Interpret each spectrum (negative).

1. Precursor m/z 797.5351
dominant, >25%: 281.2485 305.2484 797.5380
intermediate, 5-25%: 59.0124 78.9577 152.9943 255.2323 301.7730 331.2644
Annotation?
Head-group and chain ions give phosphatidylglycerol (or its isomer BMP): PG 18:1_20:3, C44H79O10P, [M-H]-. RT 4.6 min. Energy setting: 40.
Peaks:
  797.5380: C44H78O10P- (precursor)
  331.2644: C22H35O2-
  305.2484: C20H33O2-
  281.2485: C18H33O2-
  255.2323: C16H31O2-

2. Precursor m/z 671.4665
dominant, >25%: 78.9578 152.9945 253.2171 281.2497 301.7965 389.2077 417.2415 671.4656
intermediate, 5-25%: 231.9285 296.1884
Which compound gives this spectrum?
Lipid: PA 16:1_18:1 (C37H69O8P, [M-H]-). RT 4.6 min. Energy setting: 40.
Peaks:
  671.4656: C37H68O8P- (precursor)
  417.2415: C21H38O6P-
  253.2171: C16H29O2-

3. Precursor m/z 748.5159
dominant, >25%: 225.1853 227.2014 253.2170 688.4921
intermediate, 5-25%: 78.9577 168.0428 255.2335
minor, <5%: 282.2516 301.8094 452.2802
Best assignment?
Head-group and chain ions give phosphatidylcholine: PC 14:0_16:1, C38H74NO8P, [M+HCOO]-. Chain lengths come from the fragments; sn-positions and double-bond positions are open. RT 4.6 min. Energy setting: 40.
Peaks:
  688.4921: C37H71NO8P- loss of C2H4O2
  255.2335: C16H31O2-
  253.2170: C16H29O2-
  227.2014: C14H27O2-
  225.1853: C14H25O2-
  168.0428: C4H11NO4P-

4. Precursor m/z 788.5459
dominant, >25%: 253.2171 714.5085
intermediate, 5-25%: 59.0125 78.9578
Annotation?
PC 16:1_16:1, C40H76NO8P, [M+CH3COO]-; phosphatidylcholine by its class-specific fragments. RT 4.6 min. Energy setting: 40.
Peaks:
  714.5085: C39H73NO8P- loss of C3H6O2
  253.2171: C16H29O2-

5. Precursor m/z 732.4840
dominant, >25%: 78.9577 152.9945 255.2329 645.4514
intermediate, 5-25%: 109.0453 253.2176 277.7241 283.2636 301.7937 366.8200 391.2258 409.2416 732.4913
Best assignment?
Lipid: PS 16:0_16:1 (C38H72NO10P, [M-H]-). RT 4.6 min. Energy setting: 40.
Peaks:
  391.2258: C19H36O6P-
  283.2636: C18H35O2-
  255.2329: C16H31O2-
  253.2176: C16H29O2-

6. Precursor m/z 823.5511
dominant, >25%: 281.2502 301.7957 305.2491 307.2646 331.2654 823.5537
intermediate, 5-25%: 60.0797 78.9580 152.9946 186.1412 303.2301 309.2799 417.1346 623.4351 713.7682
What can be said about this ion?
PG 20:2_20:3, C46H81O10P, [M-H]-; phosphatidylglycerol (or its isomer BMP) by its class-specific fragments. RT 4.6 min. Energy setting: 40.
Peaks:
  823.5537: C46H80O10P- (precursor)
  309.2799: C20H37O2-
  307.2646: C20H35O2-
  305.2491: C20H33O2-
  78.9580: O3P-

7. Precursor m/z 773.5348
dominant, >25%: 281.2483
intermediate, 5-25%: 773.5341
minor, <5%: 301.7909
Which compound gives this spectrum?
Lipid: PG 18:1_18:1 (C42H79O10P, [M-H]-). RT 4.7 min. Energy setting: 40.
Peaks:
  773.5341: C42H78O10P- (precursor)
  281.2483: C18H33O2-

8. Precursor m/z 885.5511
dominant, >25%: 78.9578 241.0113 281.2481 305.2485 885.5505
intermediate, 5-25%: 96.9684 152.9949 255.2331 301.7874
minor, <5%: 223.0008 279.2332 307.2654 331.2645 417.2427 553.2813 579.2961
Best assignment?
Fragments are those of a phosphatidylinositol. Mass fits PI 18:1_20:3, C47H83O13P, as [M-H]-. RT 4.7 min. Energy setting: 40.
Peaks:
  885.5505: C47H82O13P- (precursor)
  417.2427: C28H33O3-
  331.2645: C22H35O2-
  305.2485: C20H33O2-
  281.2481: C18H33O2-
  279.2332: C18H31O2-
  255.2331: C16H31O2-
  241.0113: C6H10O8P-
  223.0008: C6H8O7P-
  152.9949: C3H6O5P-

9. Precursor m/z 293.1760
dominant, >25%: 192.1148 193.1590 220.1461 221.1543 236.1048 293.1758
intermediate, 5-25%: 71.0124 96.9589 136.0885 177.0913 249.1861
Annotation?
Formula only (level 4): ion C17H25O4-; adduct uncertain. RT 4.7 min. Energy setting: 40.
Peaks:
  293.1758: C17H25O4- (precursor)
  249.1861: C16H25O2- loss of CO2
  236.1048: C13H16O4-•
  221.1543: C14H21O2- loss of C3H4O2
  220.1461: C14H20O2-•
  193.1590: C13H21O-
  192.1148: C12H16O2-•
  177.0913: C11H13O2-
  136.0885: C9H12O-•

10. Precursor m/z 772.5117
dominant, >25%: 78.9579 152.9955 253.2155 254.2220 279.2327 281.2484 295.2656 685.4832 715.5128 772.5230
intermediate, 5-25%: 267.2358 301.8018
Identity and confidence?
[M-H]- of PS 16:1_19:1, C41H76NO10P (rule-based lipid annotation). RT 4.7 min. Energy setting: 40.
Peaks:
  715.5128: C39H74NO8P-•
  281.2484: C18H33O2-
  279.2327: C18H31O2-
  152.9955: C3H6O5P-

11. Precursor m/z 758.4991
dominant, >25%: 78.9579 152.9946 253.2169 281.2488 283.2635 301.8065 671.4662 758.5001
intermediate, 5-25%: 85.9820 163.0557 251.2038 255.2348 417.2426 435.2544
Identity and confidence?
phosphatidylserine; PS 16:1_18:1; C40H74NO10P; [M-H]-. RT 4.7 min. Energy setting: 40.
Peaks:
  758.5001: C40H73NO10P- (precursor)
  671.4662: C37H68O8P- loss of C3H5NO2
  435.2544: C24H38NO4P-•
  283.2635: C18H35O2-
  281.2488: C18H33O2-
  253.2169: C16H29O2-
  163.0557: C13H7-
  152.9946: C3H6O5P-

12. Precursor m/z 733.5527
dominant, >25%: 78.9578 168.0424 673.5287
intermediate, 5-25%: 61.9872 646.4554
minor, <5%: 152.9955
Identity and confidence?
SM 33:1;O2, C38H77N2O6P, [M+HCOO]-; sphingomyelin by its class-specific fragments. RT 4.7 min. Energy setting: 40.
Peaks:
  673.5287: C37H74N2O6P- loss of C2H4O2
  168.0424: C4H11NO4P-
  152.9955: C3H6O5P-

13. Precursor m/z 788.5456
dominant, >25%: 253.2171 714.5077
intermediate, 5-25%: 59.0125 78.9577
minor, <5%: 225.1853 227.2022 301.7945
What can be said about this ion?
[M+CH3COO]- of PC 16:1_16:1, C40H76NO8P (rule-based lipid annotation). Chain lengths come from the fragments; sn-positions and double-bond positions are open. RT 4.7 min. Energy setting: 40.
Peaks:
  714.5077: C39H73NO8P- loss of C3H6O2
  253.2171: C16H29O2-
  227.2022: C14H27O2-
  225.1853: C14H25O2-

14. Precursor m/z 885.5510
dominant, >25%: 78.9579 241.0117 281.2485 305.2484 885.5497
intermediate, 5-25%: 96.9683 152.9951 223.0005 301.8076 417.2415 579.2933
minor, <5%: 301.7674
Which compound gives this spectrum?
Lipid: PI 18:1_20:3 (C47H83O13P, [M-H]-). RT 4.7 min. Energy setting: 40.
Peaks:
  885.5497: C47H82O13P- (precursor)
  579.2933: C27H48O11P-
  417.2415: C21H38O6P-
  305.2484: C20H33O2-
  281.2485: C18H33O2-
  241.0117: C6H10O8P-
  223.0005: C6H8O7P-
  152.9951: C3H6O5P-

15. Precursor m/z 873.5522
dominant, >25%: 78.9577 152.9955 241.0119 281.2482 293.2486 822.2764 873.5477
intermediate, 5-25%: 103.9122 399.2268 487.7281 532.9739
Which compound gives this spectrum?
phosphatidylinositol; PI 18:1_19:2; C46H83O13P; [M-H]-. RT 4.7 min. Energy setting: 40.
Peaks:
  873.5477: C46H82O13P- (precursor)
  293.2486: C19H33O2-
  281.2482: C18H33O2-
  241.0119: C6H10O8P-
  152.9955: C3H6O5P-

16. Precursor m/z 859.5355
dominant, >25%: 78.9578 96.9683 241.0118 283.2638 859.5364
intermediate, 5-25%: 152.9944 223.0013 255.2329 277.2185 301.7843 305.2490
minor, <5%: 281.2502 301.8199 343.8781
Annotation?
Lipid: PI 36:3 (C45H81O13P, [M-H]-). RT 4.7 min. Energy setting: 40.
Peaks:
  859.5364: C45H80O13P- (precursor)
  305.2490: C20H33O2-
  283.2638: C18H35O2-
  255.2329: C16H31O2-
  241.0118: C6H10O8P-
  223.0013: C6H8O7P-

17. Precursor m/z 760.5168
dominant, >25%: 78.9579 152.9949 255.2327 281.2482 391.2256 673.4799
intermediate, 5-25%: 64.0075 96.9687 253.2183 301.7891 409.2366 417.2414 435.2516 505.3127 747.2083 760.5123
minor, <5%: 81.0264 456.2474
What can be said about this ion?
Level 3: PS 16:0_18:1 | C40H76NO10P | [M-H]-. RT 4.8 min. Energy setting: 40.
Peaks:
  760.5123: C40H75NO10P- (precursor)
  673.4799: C37H70O8P- loss of C3H5NO2
  505.3127: C22H50O10P-
  435.2516: C21H40O7P-
  417.2414: C21H38O6P-
  409.2366: C19H38O7P-
  391.2256: C19H36O6P-
  281.2482: C18H33O2-
  255.2327: C16H31O2-
  152.9949: C3H6O5P-
  96.9687: H2O4P-

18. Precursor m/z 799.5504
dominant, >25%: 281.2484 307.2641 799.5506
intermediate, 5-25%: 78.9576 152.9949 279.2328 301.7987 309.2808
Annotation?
Head-group and chain ions give phosphatidylglycerol (or its isomer BMP): PG 18:1_20:2, C44H81O10P, [M-H]-. RT 4.8 min. Energy setting: 40.
Peaks:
  799.5506: C44H80O10P- (precursor)
  307.2641: C20H35O2-
  281.2484: C18H33O2-
  279.2328: C18H31O2-
  152.9949: C3H6O5P-

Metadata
Organism: Homo sapiens; Rickettsia parkeri
Acquired on: Thermo Q Exactive HF hybrid Orbitrap
Preparation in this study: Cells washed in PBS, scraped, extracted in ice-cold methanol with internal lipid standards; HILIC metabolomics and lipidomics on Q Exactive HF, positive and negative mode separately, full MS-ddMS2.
This injection: strain: A549; material: A549 cells; treatment: Rickettsia parkeri infection; time: 4 days
Dataset: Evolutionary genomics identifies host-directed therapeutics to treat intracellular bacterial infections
